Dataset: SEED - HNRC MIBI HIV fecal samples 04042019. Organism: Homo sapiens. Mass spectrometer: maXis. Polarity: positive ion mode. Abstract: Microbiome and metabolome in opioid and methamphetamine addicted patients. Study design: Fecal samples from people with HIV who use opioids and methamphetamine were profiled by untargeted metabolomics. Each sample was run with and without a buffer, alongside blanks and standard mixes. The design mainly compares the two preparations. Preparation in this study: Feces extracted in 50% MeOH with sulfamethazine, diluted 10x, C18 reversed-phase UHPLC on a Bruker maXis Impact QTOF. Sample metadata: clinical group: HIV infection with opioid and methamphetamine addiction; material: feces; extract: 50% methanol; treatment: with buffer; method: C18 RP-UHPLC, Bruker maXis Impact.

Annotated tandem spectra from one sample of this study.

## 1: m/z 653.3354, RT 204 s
653.3370	100	C36H42FN8O3+ (precursor)
357.2191	3
215.1392	4	C10H19N2O3+
201.1226	3
165.0679	3	C5H10FN2O3+
129.1021	5	C6H13N2O+
120.0803	5	C8H10N+
86.0967	6	C5H12N+
What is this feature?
Best formula C36H41FN8O3 as [M+H]+; not identified further.

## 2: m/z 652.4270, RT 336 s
652.4302	15	C32H62NO12+ (precursor)
636.4002	6
635.3994	22	C32H59O12+
265.1758	10
247.1693	7	C16H23O2+
222.1579	14
221.1538	100	C14H21O2+
209.1159	7
178.1285	8
177.1267	70
175.0972	8	C8H15O4+
165.0909	30	C10H13O2+
147.0810	20	C10H11O+
134.0905	6
133.0858	69
121.0655	32	C8H9O+
89.0603	38	C4H9O2+
87.0450	7	C4H7O2+
What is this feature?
Ion C32H62NO12+, likely [M+NH4]+ of C32H58O12; structure open. Class: Benzene and substituted derivatives. Estimated probability 0.91.
Candidates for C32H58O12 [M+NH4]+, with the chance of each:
CC(C)(C)c1ccc(OCCOCCOCCOCCOCCOCCOCCOCCOCCOCCOCCO)cc1 (in silico): 0.22
none of these: 0.78

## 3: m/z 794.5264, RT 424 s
794.5257	100	C40H76NO14+ (precursor)
321.2433	9	C20H33O3+
278.2206	9
277.2170	48	C18H29O2+
259.2058	5	C18H27O+
234.1932	6
233.1900	29	C16H25O+
219.1227	20	C10H19O5+
209.1177	5	C12H17O3+
177.1140	5
175.0981	7
165.0911	12	C10H13O2+
147.0804	9	C10H11O+
133.0864	12
131.0712	10	C6H11O3+
121.0651	6	C8H9O+
89.0599	5	C4H9O2+
87.0447	62	C4H7O2+
What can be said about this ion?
Ion C40H76NO14+, likely [M+NH4]+ of C40H72O14; structure open. Estimated probability 0.95.
Candidates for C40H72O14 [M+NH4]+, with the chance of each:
CCCCCCCCc1ccc(OCCOCCOCCOCCOCCOCCOCCOCCOCCOCCOCCOCCOC(C)=O)cc1: 0.28
CC(=O)OCCOCCOCCOCCOCCOCCOCCOCCOCCOCCOCCOCCOc1ccc(C(C)(C)CC(C)(C)C)cc1 (in silico): 0.08
none of these: 0.64

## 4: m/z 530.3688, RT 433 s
530.3672	21	C28H52NO8+ (precursor)
528.8089	6
528.3077	9
401.2177	4
321.2418	3
278.2189	9
277.2160	40	C18H29O2+
234.1936	7
233.1900	46	C16H25O+
219.1238	4	C10H19O5+
209.1173	5	C12H17O3+
165.0912	18	C10H13O2+
149.0966	5	C10H13O+
147.0809	13	C10H11O+
133.0870	4
121.0654	16	C8H9O+
88.0485	6
87.0447	100	C4H7O2+
What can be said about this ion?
Ion C28H52NO8+, likely [M+NH4]+ of C28H48O8; structure open. Estimated probability 0.97.
Candidates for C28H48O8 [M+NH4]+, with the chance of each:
CCCCCCCCc1ccc(OCCOCCOCCOCCOCCOCCOC(C)=O)cc1: 0.27
none of these: 0.73

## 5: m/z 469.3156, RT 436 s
467.3470	5
343.2274	6
277.2168	13	C18H29O2+
261.2180	4
234.1938	7
233.1894	21	C16H25O+
165.0925	12
163.1128	4	C11H15O+
147.0800	5	C10H11O+
121.0640	19
119.0497	5	C8H7O+
105.0704	4	C8H9+
101.0593	6	C5H9O2+
91.0563	5
89.0611	4
87.0443	100	C4H7O2+
Which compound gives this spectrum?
Ion C26H45O7+, likely [M+H]+ of C26H44O7; structure open. Class: Phenol ethers. Estimated probability 0.94.
Candidates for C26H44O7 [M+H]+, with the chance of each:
CCCCCCCCc1ccc(OCCOCCOCCOCCOCCOC(C)=O)cc1: 0.44
none of these: 0.56

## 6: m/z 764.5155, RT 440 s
764.5151	72	C39H74NO13+ (precursor)
321.2422	4
278.2192	8
277.2168	32	C18H29O2+
234.1923	4
233.1903	23	C16H25O+
233.1378	11	C11H21O5+
209.1191	3
189.1133	3
165.0915	9	C10H13O2+
147.0804	5	C10H11O+
145.0861	8	C7H13O3+
133.0863	6
121.0643	5	C8H9O+
102.0634	7
101.0600	100	C5H9O2+
89.0600	3
What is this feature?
Ion C39H74NO13+, likely [M+NH4]+ of C39H70O13; structure open. Estimated probability 0.99.
Candidates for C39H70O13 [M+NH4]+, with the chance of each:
CCCCCCCCc1ccc(OCCOCCOCCOCCOCCOCCOCCOCCOCCOCCOCCOC(=O)CC)cc1 (in silico): 0.08
CCCCCCCCc1ccc(OCCOCCOCCOCCOCCOCCOCCOCCOCCOCCOCCC(=O)OCC)cc1: 0.08
CCC(=O)OCCOCCOCCOCCOCCOCCOCCOCCOCCOCCOCCOc1ccc(C(C)(C)CC(C)(C)C)cc1 (in silico): 0.05
none of these: 0.79

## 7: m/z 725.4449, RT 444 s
725.4457	100	C37H66NaO12+ (precursor)
722.4896	1
233.1873	1	C14H26NaO+
102.0646	1
101.0607	1	C5H9O2+
What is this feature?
Ion C37H66NaO12+, likely [M+Na]+ of C37H66O12; structure open. This ion alone may not settle the call. Estimated probability 0.92.

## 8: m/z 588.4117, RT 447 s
588.4109	20	C31H58NO9+ (precursor)
278.2185	5
277.2158	22	C18H29O2+
234.1936	3
233.1903	20	C16H25O+
233.1380	3
165.0910	7	C10H13O2+
147.0803	6	C10H11O+
145.0867	3
121.0642	5	C8H9O+
102.0638	7
101.0601	100	C5H9O2+
Which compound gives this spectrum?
Ion C31H58NO9+, likely [M+NH4]+ of C31H54O9; structure open. Estimated probability 0.99.
Candidates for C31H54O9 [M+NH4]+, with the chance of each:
CCCCCCCCc1ccc(OCCOCCOCCOCCOCCOCCOCCOC(=O)CC)cc1 (in silico): 0.18
CCCCCCCCc1ccc(OCCOCCOCCOCCOCCOCCOCCC(=O)OCC)cc1: 0.05
CCC(=O)OCCOCCOCCOCCOCCOCCOCCOc1ccc(C(C)(C)CC(C)(C)C)cc1 (in silico): 0.03
none of these: 0.74

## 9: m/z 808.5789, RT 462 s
808.5751	100	C42H82NO13+ (precursor)
791.5490	21
736.4997	9
735.4825	14
725.4814	12
679.4305	23
334.2814	13
333.2785	53	C22H37O2+
290.2575	9
289.2525	16	C20H33O+
277.2172	21	C18H29O2+
221.1523	18
221.1389	16	C10H21O5+
209.1200	17	C15H15N+•
177.1141	44
165.0896	24
133.0862	86
89.0599	54	C4H9O2+
What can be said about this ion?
Ion C42H82NO13+, likely [M+NH4]+ of C42H78O13; structure open. Class: Benzene and substituted derivatives. Estimated probability 0.93.

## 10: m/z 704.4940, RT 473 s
704.4957	22	C37H70NO11+ (precursor)
278.2170	7
277.2173	7	C18H29O2+
233.1893	10
184.0716	4
173.1176	3
133.0846	5
130.0952	6
129.0912	100	C7H13O2+
121.0641	3
What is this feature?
Ion C37H70NO11+, likely [M+NH4]+ of C37H66O11; structure open. Estimated probability 0.93.
Candidates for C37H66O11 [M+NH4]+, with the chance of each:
CCCCCCCCc1ccc(OCCOCCOCCOCCOCCOCCOCCOCCOCCOC(=O)CCCC)cc1 (in silico): 0.07
CCCCCCCCc1ccc(OCCOCCOCCOCCOCCOCCOCCOCCOCCOC(=O)C(C)CC)cc1 (in silico): 0.04
none of these: 0.89
